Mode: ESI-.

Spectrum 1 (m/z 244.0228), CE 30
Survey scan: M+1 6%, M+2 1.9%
dominant	146.0460 [C5H8NO4- (loss of H3PO4)]
intermediate	96.9696 [H2O4P- (loss of C5H9NO4)]; 102.0561 [C4H8NO2- (loss of CH3O6P)]; 128.0354 [C5H6NO3- (loss of H5O5P)]
Best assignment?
Tentative composition C5H11NO8P-. Class: Carboxylic acids and derivatives. It comes off at 37 s.

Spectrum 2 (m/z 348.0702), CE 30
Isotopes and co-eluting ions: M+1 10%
dominant	88.0404 [C3H6NO2-]; 96.9696 [H2O4P-]; 160.0616 [C6H10NO4- (loss of C3H9O7P)]
intermediate	101.0245 [C4H5O3-]
minor	78.9591; 130.0511 [C5H8NO3-]; 172.0614
Which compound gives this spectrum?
The ion is best explained as C9H19NO11P-. It comes off at 38 s.

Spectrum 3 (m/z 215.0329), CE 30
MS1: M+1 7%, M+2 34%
dominant	59.0141 [C2H3O2- (loss of C3H9O5P)]; 78.9591 [O3P- (loss of C5H12O4)]; 89.0245 [C3H5O3- (loss of C2H7O4P)]; 96.9702 [H2O4P- (loss of C5H10O3)]; 113.0249 [C5H5O3- (loss of H7O4P)]; 119.0344 [C4H7O4- (loss of CH5O3P)]; 140.0117; 215.0327 [precursor]
Best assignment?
Likely formula C5H13O7P ([M-H]-, ion C5H12O7P-). It comes off at 37 s.
Possible structures for C5H13O7P [M-H]- (probability): 2-C-Methylerythritol 4-phosphate, CC(O)(CO)C(O)COP(=O)(O)O: 30%; 1-hydroxy-pentane-3,4-diol-5-phosphate, O=P(O)(O)OCC(O)C(O)CCO: 8%; [2-hydroxy-3-(2-hydroxyethoxy)propyl] dihydrogen phosphate, O=P(O)(O)OCC(O)COCCO: 7%; 2,3-dihydroxypropyl 2-hydroxyethyl hydrogen phosphate, O=P(O)(OCCO)OCC(O)CO: 5%; other: 50%

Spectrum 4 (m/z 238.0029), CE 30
dominant	80.9652 [HO3S- (loss of C6H7NO4)]; 87.0088 [C3H3O3- (loss of C3H5NO4S)]; 96.9604 [HO4S- (loss of C6H7NO3)]; 112.0403 [C5H6NO2- (loss of CH2O5S)]; 156.0302 [C6H6NO4- (loss of H2O3S)]; 194.0130 [C5H8NO5S- (loss of CO2)]; 238.0030 [precursor]
intermediate	78.9591; 84.0455 [C4H6NO- (loss of C2H2O6S)]; 96.9679; 121.9922 [C2H4NO3S- (loss of C4H4O4)]; 124.0071 [C2H6NO3S- (loss of C4H2O4)]; 163.8870
minor	57.0151
Identity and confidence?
Likely formula C6H9NO7S ([M-H]-, ion C6H8NO7S-). It comes off at 54 s.
Possible structures for C6H9NO7S [M-H]- (probability): CC(=O)C(=O)NC(CS(=O)(=O)O)C(=O)O (in silico): 13%; CC(NC(=O)C1OC1C(=O)O)S(=O)(=O)O (in silico): 5%; 2-(aminomethyl)-4,7-dioxo-1,3-dioxepane-2-sulfonic acid, NCC1(S(=O)(=O)O)OC(=O)CCC(=O)O1: 3%; other: 79%

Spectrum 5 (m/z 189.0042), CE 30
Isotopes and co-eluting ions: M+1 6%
dominant	57.0345 [C3H5O- (loss of C3O6)]; 101.0245 [C4H5O3- (loss of C2O4)]
intermediate	73.0295 [C3H5O2- (loss of C3O5)]; 83.0139 [C4H3O2- (loss of C2H2O5)]; 87.0087 [C3H3O3- (loss of C3H2O4)]; 111.0090 [C5H3O3- (loss of CH2O4)]; 116.0715; 127.0039 [C5H3O4- (loss of CH2O3)]; 189.0041 [precursor]
minor	85.0295; 99.0089 [C4H3O3- (loss of C2H2O4)]; 144.9594; 145.0147; 146.0464
Identity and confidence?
Likely formula C6H6O7 ([M-H]-, ion C6H5O7-). Class: Carboxylic acids and derivatives. It comes off at 57 s.
Possible structures for C6H6O7 [M-H]- (probability): 2-[3-(carboxymethyl)-4-oxodioxetan-3-yl]acetic acid, O=C(O)CC1(CC(=O)O)OOC1=O: 31%; 2-(carboxymethyl)oxirane-2,3-dicarboxylic acid, O=C(O)CC1(C(=O)O)OC1C(=O)O: 8%; 2-[(4S)-4-hydroxy-3,6-dioxodioxan-4-yl]acetic acid, O=C(O)CC1(O)CC(=O)OOC1=O: 6%; 1-hydroxyprop-1-ene-1,2,3-tricarboxylic acid, O=C(O)CC(C(=O)O)=C(O)C(=O)O: 3%; other: 52%

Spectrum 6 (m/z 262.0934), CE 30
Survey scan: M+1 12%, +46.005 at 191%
dominant	98.0611 [C5H8NO- (loss of C5H8O6)]; 142.0509 [C6H8NO3- (loss of C4H8O4)]; 172.0067
intermediate	59.0138 [C2H3O2-]; 142.0144 [C5H4NO4- (loss of C5H12O3)]; 152.0716 [C8H10NO2- (loss of C2H6O5)]; 215.9965; 262.0940 [precursor]
minor	89.0245; 110.0613; 124.0402; 140.0720; 155.9514; 234.0079
Which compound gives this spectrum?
Likely formula C10H17NO7 ([M-H]-, ion C10H16NO7-). It comes off at 56 s.

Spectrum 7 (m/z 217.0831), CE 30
dominant	88.0404 [C3H6NO2- (loss of C5H7NO3)]; 96.9601; 128.0354 [C5H6NO3- (loss of C3H7NO2)]
intermediate	89.0243 [C3H5O3- (loss of C5H8N2O2)]; 155.0825 [C7H11N2O2- (loss of CH2O3)]; 181.0621 [C8H9N2O3- (loss of 2 H2O)]; 199.0726 [C8H11N2O4- (loss of H2O)]
minor	78.9592; 217.0823 [precursor]
Best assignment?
Ion formula C8H13N2O5-; adduct and structure open. Class: Carboxylic acids and derivatives. It comes off at 56 s.

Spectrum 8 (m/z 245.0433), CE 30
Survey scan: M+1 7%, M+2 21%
dominant	152.9958 [C3H6O5P- (loss of C3H8O3)]; 171.0063 [C3H8O6P- (loss of C3H6O2)]; 245.0432 [precursor]
intermediate	78.9591 [O3P- (loss of C6H14O5)]; 87.0088 [C3H3O3- (loss of C3H11O5P)]; 96.9695 [H2O4P- (loss of C6H12O4)]; 226.8516
minor	104.0350; 131.0829; 147.0493; 173.1043; 202.0829; 213.0170
Identity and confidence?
Ion formula C6H14O8P-; adduct and structure open. It comes off at 40 s.

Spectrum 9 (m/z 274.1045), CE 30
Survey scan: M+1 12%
dominant	127.0513 [C5H7N2O2- (loss of C5H9NO4)]; 128.0354 [C5H6NO3- (loss of C5H10N2O3)]; 145.0619 [C5H9N2O3- (loss of C5H7NO3)]; 146.0460 [C5H8NO4- (loss of C5H8N2O2)]; 167.0462 [C7H7N2O3- (loss of C3H9NO3)]; 230.1146 [C9H16N3O4- (loss of CO2)]; 274.1040 [precursor]
intermediate	74.0247 [C2H4NO2-]; 88.0404 [C3H6NO2- (loss of C7H10N2O4)]; 96.9696; 102.0561 [C4H8NO2- (loss of C6H8N2O4)]; 144.0778 [C5H10N3O2- (loss of C5H6O4)]; 181.0620 [C8H9N2O3- (loss of C2H7NO3)]; 256.0940 [C10H14N3O5- (loss of H2O)]
What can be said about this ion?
Likely formula C10H17N3O6 ([M-H]-, ion C10H16N3O6-). It comes off at 41 s.
Possible structures for C10H17N3O6 [M-H]- (probability): Ala-Gly-Glu, CC(N)C(=O)NCC(=O)NC(CCC(=O)O)C(=O)O: 18%; Gly-Ala-Glu, CC(NC(=O)CN)C(=O)NC(CCC(=O)O)C(=O)O: 4%; other: 78%

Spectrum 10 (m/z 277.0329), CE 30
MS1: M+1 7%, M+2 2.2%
dominant	96.9695 [H2O4P- (loss of C6H12O6)]
intermediate	78.9590 [O3P- (loss of C6H14O7)]
minor	179.0564
What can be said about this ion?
Likely formula C6H15O10P ([M-H]-, ion C6H14O10P-). Class: Organic phosphoric acids and derivatives. It comes off at 41 s.
Possible structures (probability): O=P(O)(O)OC(O)C(O)C(O)C(O)C(O)CO as [M-H]-: 18%; Xylitol 5-phosphate, O=P(O)(O)OCC(O)C(O)C(O)CO as [M+HCOO]-: 6%; O=P(O)(O)OCC(O)C(O)C(O)C(O)C(O)O as [M-H]- (in silico): 3%; other: 73%

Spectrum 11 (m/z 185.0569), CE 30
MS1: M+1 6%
dominant	113.0356 [C4H5N2O2- (loss of C3H4O2)]; 125.0356 [C5H5N2O2- (loss of C2H4O2)]; 141.0669 [C6H9N2O2- (loss of CO2)]; 185.0569 [precursor]
intermediate	59.0138 [C2H3O2- (loss of C5H6N2O2)]; 71.0138 [C3H3O2- (loss of C4H6N2O2)]; 78.9591; 83.0250 [C3H3N2O- (loss of C4H6O3)]; 96.9694; 98.0611 [C5H8NO- (loss of C2HNO3)]; 112.0278; 113.0723 [C5H9N2O- (loss of C2O3)]; 167.0463 [C7H7N2O3- (loss of H2O)]
minor	110.9852
Identity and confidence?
Ion formula C7H9N2O4-; adduct and structure open. Class: Carboxylic acids and derivatives. It comes off at 43 s.

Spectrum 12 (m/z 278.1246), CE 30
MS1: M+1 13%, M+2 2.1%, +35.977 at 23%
dominant	116.0717 [C5H10NO2- (loss of C6H10O5)]
intermediate	96.9696; 101.0244 [C4H5O3- (loss of C7H15NO4)]
minor	114.0561; 158.0462; 158.0823; 188.0926
Annotation?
Ion formula C11H20NO7-; adduct and structure open. It comes off at 42 s.

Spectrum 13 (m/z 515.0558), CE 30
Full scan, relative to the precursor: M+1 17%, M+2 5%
dominant	191.0197 [C6H7O7-]; 211.0012 [C5H8O7P-]; 323.0287 [C9H12N2O9P- (loss of C6H8O7)]
intermediate	78.9590 [O3P-]; 111.0089 [C5H3O3-]
minor	87.0088; 96.9696; 111.0199 [C4H3N2O2-]; 173.0091
Best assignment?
Tentative composition C15H20N2O16P-. Class: Pyrimidine nucleotides. It comes off at 57 s.

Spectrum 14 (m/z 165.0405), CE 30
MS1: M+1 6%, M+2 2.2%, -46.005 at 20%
dominant	75.0088 [C2H3O3- (loss of C3H6O3)]; 165.0405 [precursor]
intermediate	59.0138 [C2H3O2- (loss of C3H6O4)]; 99.0088 [C4H3O3- (loss of CH6O3)]; 129.0194 [C5H5O4- (loss of 2 H2O)]; 147.0300 [C5H7O5- (loss of H2O)]
minor	57.0346 [C3H5O- (loss of C2H4O5)]; 71.0139; 85.0295 [C4H5O2- (loss of CH4O4)]; 87.0088 [C3H3O3- (loss of C2H6O3)]; 89.0245 [C3H5O3- (loss of C2H4O3)]; 101.0245
Which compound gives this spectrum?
Ion formula C5H9O6-; adduct and structure open. Class: Organooxygen compounds. It comes off at 37 s.

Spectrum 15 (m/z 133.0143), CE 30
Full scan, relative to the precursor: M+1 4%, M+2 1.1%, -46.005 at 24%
dominant	71.0138 [C3H3O2- (loss of CH2O3)]; 115.0036 [C4H3O4- (loss of H2O)]; 133.0142 [precursor]
intermediate	72.9931 [C2HO3- (loss of C2H4O2)]; 89.0244 [C3H5O3- (loss of CO2)]
minor	43.0189 [C2H3O- (loss of C2H2O4)]; 59.0138 [C2H3O2- acetate or sugar cross-ring ion]; 96.9696
What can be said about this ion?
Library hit: Malic acid; C4H6O5; [M-H]-; C(O)(CC(=O)O)C(=O)O. Belongs to Organic acids and derivatives > Hydroxy acids and derivatives. It comes off at 42 s.

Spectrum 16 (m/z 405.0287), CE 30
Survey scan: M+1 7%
dominant	111.0088 [C5H3O3-]; 191.0197 [C6H7O7-]
intermediate	87.0088 [C3H3O3-]; 173.0093 [C6H5O6-]
minor	85.0294; 129.0195
Which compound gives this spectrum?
Best formula C18H14O9S as [M-H]-; not identified further. It comes off at 57 s.

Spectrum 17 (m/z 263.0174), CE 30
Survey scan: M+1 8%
dominant	165.0406 [C5H9O6- (loss of H3PO4)]
intermediate	75.0088 [C2H3O3- (loss of C3H9O7P)]
minor	96.9600; 96.9687; 129.0195; 147.0306
Which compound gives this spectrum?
Level 4: C5H13O10P | [M-H]-. It comes off at 39 s.

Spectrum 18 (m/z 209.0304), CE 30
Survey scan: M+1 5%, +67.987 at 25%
dominant	85.0295 [C4H5O2- (loss of C2H4O6)]; 209.0303 [precursor]
intermediate	57.0345 [C3H5O- (loss of C3H4O7)]; 59.0138 [C2H3O2- acetate or sugar cross-ring ion]; 89.0245 [C3H5O3- (loss of C3H4O5)]; 129.0194 [C5H5O4- (loss of CH4O4)]; 133.0143 [C4H5O5- (*C(O)C(O)C(O)C(=O)O)]; 147.0300 [C5H7O5- (loss of CH2O3)]; 191.0199 [C6H7O7- (loss of H2O)]
minor	71.0139 [C3H3O2- (loss of C3H6O6)]; 75.0089 [C2H3O3- (loss of C4H6O5)]; 103.0036 [C3H3O4- (loss of C3H6O4)]; 111.0088; 173.0095
Identity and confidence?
Putatively Mucic acid (C6H10O8, [M-H]-): O=C(O)C(O)C(O)C(O)C(O)C(=O)O. It comes off at 38 s.

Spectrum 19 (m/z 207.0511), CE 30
dominant	73.0295 [C3H5O2- (loss of C4H6O5)]; 127.0037 [C5H3O4- (loss of C2H8O3)]; 189.0041
intermediate	57.0344 [C3H5O- (loss of C4H6O6)]; 59.0137 [C2H3O2- (loss of C5H8O5)]; 83.0138 [C4H3O2- (loss of C3H8O5)]; 87.0087 [C3H3O3- (loss of C4H8O4)]; 99.0088 [C4H3O3- (loss of C3H8O4)]; 101.0244 [C4H5O3- (loss of C3H6O4)]; 103.0037 [C3H3O4- (loss of C4H8O3)]; 115.0038 [C4H3O4- (loss of C3H8O3)]; 133.0142 [C4H5O5- (loss of C3H6O2)]; 161.0455 [C6H9O5- (loss of CH2O2)]
minor	75.0087
Identity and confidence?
Ion formula C7H11O7-; adduct and structure open. It comes off at 44 s.

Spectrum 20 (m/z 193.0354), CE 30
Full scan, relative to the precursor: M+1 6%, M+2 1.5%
dominant	44.9982 [CHO2- (loss of C5H8O5)]; 75.0087 [C2H3O3- (loss of C4H6O4)]; 99.0087 [C4H3O3- (loss of C2H6O4)]; 147.0299 [C5H7O5- (loss of CH2O2)]; 193.0359 [precursor]
intermediate	57.0345 [C3H5O- (loss of C3H4O6)]; 59.0137 [C2H3O2- (loss of C4H6O5)]; 85.0294 [C4H5O2- (loss of C2H4O5)]; 111.0089 [C5H3O3- (loss of CH6O4)]; 113.0134; 129.0194 [C5H5O4- (loss of CH2O2 + H2O)]; 165.0405 [C5H9O6- (loss of CO)]
minor	72.9931 [C2HO3- (loss of C4H8O4)]; 101.0245 [C4H5O3- (loss of C2H4O4)]
Which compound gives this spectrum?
Ion formula C6H9O7-; adduct and structure open. It comes off at 43 s.

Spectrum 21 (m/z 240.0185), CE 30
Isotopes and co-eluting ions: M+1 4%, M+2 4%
dominant	80.9651 [HO3S- (loss of C6H9NO4)]; 89.0244 [C3H5O3- (loss of C3H5NO4S)]; 114.0561 [C5H8NO2- (loss of CH2O5S)]; 121.9917 [C2H4NO3S- (loss of C4H6O4)]; 158.0459 [C6H8NO4- (loss of H2O3S)]; 240.0184 [precursor]
intermediate	167.9973 [C3H6NO5S- (loss of C3H4O2)]
minor	71.0137; 86.0248 [C3H4NO2- (loss of C3H6O5S)]; 96.9601; 114.0197; 149.9869 [C3H4NO4S- (loss of C3H6O3)]; 150.9706; 196.0282 [C5H10NO5S- (loss of CO2)]
What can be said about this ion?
Likely formula C6H11NO7S ([M-H]-, ion C6H10NO7S-). Class: Carboxylic acids and derivatives. It comes off at 47 s.
Possible structures for C6H11NO7S [M-H]- (probability): CC(O)C(=O)NC(CS(=O)(=O)O)C(=O)O (in silico): 14%; CC(OC(=O)C(N)CS(=O)(=O)O)C(=O)O (in silico): 7%; other: 79%

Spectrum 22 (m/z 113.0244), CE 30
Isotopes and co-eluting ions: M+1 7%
dominant	85.0294 [C4H5O2- (loss of CO)]; 113.0245 [precursor]
intermediate	44.9982 [CHO2- (loss of C4H4O)]; 55.0189 [C3H3O- (loss of C2H2O2)]; 57.0345 [C3H5O- (loss of C2O2)]; 95.0138 [C5H3O2- (loss of H2O)]
minor	51.0241; 83.0139; 84.0217
Best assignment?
Ion formula C5H5O3-; adduct and structure open. Possibly formed in the source. It comes off at 38 s.

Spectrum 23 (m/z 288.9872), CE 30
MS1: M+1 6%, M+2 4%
dominant	96.9601 [HO4S- (loss of C6H8O7)]; 111.0088 [C5H3O3- (loss of CH6O8S)]; 191.0198 [C6H7O7- (loss of H2O4S)]
intermediate	87.0088 [C3H3O3-]; 129.0197 [C5H5O4- (loss of CH4O7S)]; 155.9514; 173.0092; 199.9406
minor	85.0296 [C4H5O2-]; 128.0354; 130.9994; 172.1104; 200.0561; 243.0628
What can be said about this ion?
Ion formula C6H9O11S-; adduct and structure open. It comes off at 45 s.

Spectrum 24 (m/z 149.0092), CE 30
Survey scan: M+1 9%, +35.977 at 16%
dominant	59.0138 [C2H3O2- (loss of C2H2O4)]; 87.0087 [C3H3O3- (loss of CH2O3)]; 149.0091 [precursor]
intermediate	71.0138; 72.9931 [C2HO3- (loss of C2H4O3)]; 73.0295; 89.0244; 101.0244; 103.0037 [C3H3O4- (loss of CH2O2)]; 131.0350
minor	57.0345; 83.0138; 105.0193 [C3H5O4- (loss of CO2)]; 130.9986 [C4H3O5- (loss of H2O)]
What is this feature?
C4H6O6, [M-H]-: Tartaric acid or an isomer (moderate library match). O=C(O)C(O)C(O)C(=O)O. It comes off at 40 s.

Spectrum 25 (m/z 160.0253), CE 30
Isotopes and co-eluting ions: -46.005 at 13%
dominant	116.0354 [C4H6NO3- (loss of CO2)]; 160.0254 [precursor]
intermediate	41.9986 [CNO- (loss of C4H6O4)]; 44.0142 [CH2NO- (loss of C4H4O4)]; 44.9982 [CHO2- (loss of C4H5NO3)]; 59.0138 [C2H3O2- (loss of C3H3NO3)]; 71.0138 [C3H3O2- (loss of C2H3NO3)]; 73.0295 [C3H5O2- (loss of C2HNO3)]; 85.0295 [C4H5O2- (loss of CHNO3)]; 88.0405 [C3H6NO2- (loss of C2O3)]; 98.0248 [C4H4NO2- (loss of CH2O3)]; 114.0198 [C4H4NO3- (loss of CH2O2)]; 115.0038 [C4H3O4- (loss of CH3NO)]; 118.0511
Which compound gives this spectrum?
Ion formula C5H6NO5-; adduct and structure open. Class: Carboxylic acids and derivatives. It comes off at 55 s.

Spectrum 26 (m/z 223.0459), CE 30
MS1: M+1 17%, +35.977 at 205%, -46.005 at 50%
dominant	59.0138 [C2H3O2- (loss of C5H8O6)]; 71.0138 [C3H3O2- (loss of C4H8O6)]; 89.0244 [C3H5O3- (loss of C4H6O5)]; 103.0037 [C3H3O4- (loss of C4H8O4)]; 133.0143 [C4H5O5- (loss of C3H6O3)]; 223.0459 [precursor]
intermediate	72.9931 [C2HO3- (loss of C5H10O5)]; 99.0088 [C4H3O3- (loss of C3H8O5)]; 101.0245 [C4H5O3- (loss of C3H6O5)]; 125.0245 [C6H5O3- (loss of CH6O5)]; 129.0193 [C5H5O4- (loss of C2H6O4)]; 147.0301 [C5H7O5- (loss of C2H4O3)]; 163.0251 [C5H7O6- (loss of C2H4O2)]; 205.0353 [C7H9O7- (loss of H2O)]
Identity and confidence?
Ion formula C7H11O8-; adduct and structure open. It comes off at 38 s.

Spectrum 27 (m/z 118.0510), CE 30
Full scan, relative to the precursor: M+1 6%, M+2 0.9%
dominant	59.0138 [C2H3O2- (loss of C2H5NO)]; 74.0247 [C2H4NO2- (loss of C2H4O)]; 118.0510 [precursor]
minor	71.0138 [C3H3O2- (loss of CH5NO)]; 89.0245
Which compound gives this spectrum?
Ion formula C4H8NO3-; adduct and structure open. Class: Carboxylic acids and derivatives. It comes off at 37 s.

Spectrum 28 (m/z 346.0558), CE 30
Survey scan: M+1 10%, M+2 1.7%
dominant	78.9590 [O3P-]; 96.9695 [H2O4P-]; 211.0012 [C5H8O7P- (loss of C5H5N5)]; 346.0553 [precursor]
intermediate	128.0353 [C5H6NO3-]; 134.0472 [C5H4N5-]; 150.9802 [C3H4O5P- (loss of C7H9N5O2)]
minor	146.0459; 192.9904
Which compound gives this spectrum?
[M-H]- of C10H14N5O7P: 3'-AMP, Nc1ncnc2c1ncn2C1OC(CO)C(OP(=O)(O)O)C1O, or an isomer much like it. Class: Purine nucleotides. It comes off at 42 s.
Possible structures for C10H14N5O7P [M-H]- (probability): 2'-Adenylic acid, Nc1ncnc2c1ncn2C1OC(CO)C(O)C1OP(=O)(O)O: 30%; 3'-AMP, Nc1ncnc2c1ncn2C1OC(CO)C(OP(=O)(O)O)C1O: 30%; adenosine 5'-monophosphate, Nc1ncnc2c1ncn2C1OC(COP(=O)(O)O)C(O)C1O: 5%; Nc1ncnc2c1ncn2C1OC(CO)C2OP(O)(O)(O)OC21: 4%; other: 31%

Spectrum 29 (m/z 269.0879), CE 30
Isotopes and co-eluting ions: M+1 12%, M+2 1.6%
dominant	89.0244 [C3H5O3- (loss of C6H12O6)]
minor	59.0138
Annotation?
Ion formula C9H17O9-; adduct and structure open. It comes off at 54 s.

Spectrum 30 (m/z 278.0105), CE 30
dominant	96.9696 [H2O4P- (loss of C5H11NO4S)]
intermediate	78.9590 [O3P- (loss of C5H13NO5S)]
minor	180.0338
Annotation?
Likely formula C5H14NO8PS ([M-H]-, ion C5H13NO8PS-). It comes off at 40 s.
Possible structures for C5H14NO8PS [M-H]- (probability): CS(=O)(=O)NCC(O)C(O)COP(=O)(O)O (in silico): 8%; O=P(O)(O)OCC(O)CNCCS(=O)(=O)O (in silico): 6%; other: 86%

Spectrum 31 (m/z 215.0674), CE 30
dominant	141.0670 [C6H9N2O2- (loss of C2H2O3)]; 153.0670 [C7H9N2O2- (loss of CH2O3)]; 185.0568 [C7H9N2O4- (loss of CH2O)]
intermediate	88.0405 [C3H6NO2- (loss of C5H5NO3)]; 127.0513 [C5H7N2O2- (loss of C3H4O3)]; 128.0351 [C5H6NO3- (loss of C3H5NO2)]; 171.0411 [C6H7N2O4- (loss of C2H4O)]; 171.0774 [C7H11N2O3- (loss of CO2)]; 197.0570 [C8H9N2O4- (loss of H2O)]; 215.0677 [precursor]
minor	113.0358 [C4H5N2O2- (loss of C4H6O3)]; 125.0353; 131.0831; 185.0354
What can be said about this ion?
Likely formula C8H12N2O5 ([M-H]-, ion C8H11N2O5-). Class: Carboxylic acids and derivatives. It comes off at 43 s.
Possible structures for C8H12N2O5 [M-H]- (probability): O=C1CCC(C(=O)NC(CO)C(=O)O)N1: 22%; 3-[5-(hydroxymethyl)-3,6-dioxopiperazin-2-yl]propanoic acid, O=C(O)CCC1NC(=O)C(CO)NC1=O (in silico): 8%; other: 70%

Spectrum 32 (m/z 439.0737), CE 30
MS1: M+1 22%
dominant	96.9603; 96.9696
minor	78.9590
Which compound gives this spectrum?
Not annotated. It comes off at 45 s.

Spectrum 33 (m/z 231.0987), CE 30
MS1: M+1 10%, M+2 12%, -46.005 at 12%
dominant	115.0037 [C4H3O4- (loss of C5H12N2O)]; 115.0877 [C5H11N2O- (loss of C4H4O4)]; 116.0717 [C5H10NO2- (loss of C4H5NO3)]; 187.1088 [C8H15N2O3- (loss of CO2)]; 231.0986 [precursor]
intermediate	71.0138 [C3H3O2- (loss of C6H12N2O3)]; 87.0089 [C3H3O3- (loss of C6H12N2O2)]; 88.0404 [C3H6NO2- (loss of C6H9NO3)]; 143.1190 [C7H15N2O- (loss of C2O4)]; 169.0983 [C8H13N2O2- (loss of CH2O3)]; 213.0881 [C9H13N2O4- (loss of H2O)]
minor	128.0357; 144.0303; 195.0770
Best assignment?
Ion formula C9H15N2O5-; adduct and structure open. Class: Carboxylic acids and derivatives. It comes off at 42 s.

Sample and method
Species: Lacticaseibacillus casei
Acquired on: Thermo Orbitrap Exploris 120
Study design: Evolved and wild-type Lacticaseibacillus casei were exposed to hydrogen peroxide oxidative stress for 2 hours. Untargeted metabolomics compared the metabolic pathways of the two strains in positive and negative ion modes.
Sample: treatment: hydrogen peroxide oxidative stress; material: bacterial cells; method: negative ion mode, reversed phase; medium: MRS; genotype: evolved strain; dose: 1.5 mM; time: 2 hours
Project: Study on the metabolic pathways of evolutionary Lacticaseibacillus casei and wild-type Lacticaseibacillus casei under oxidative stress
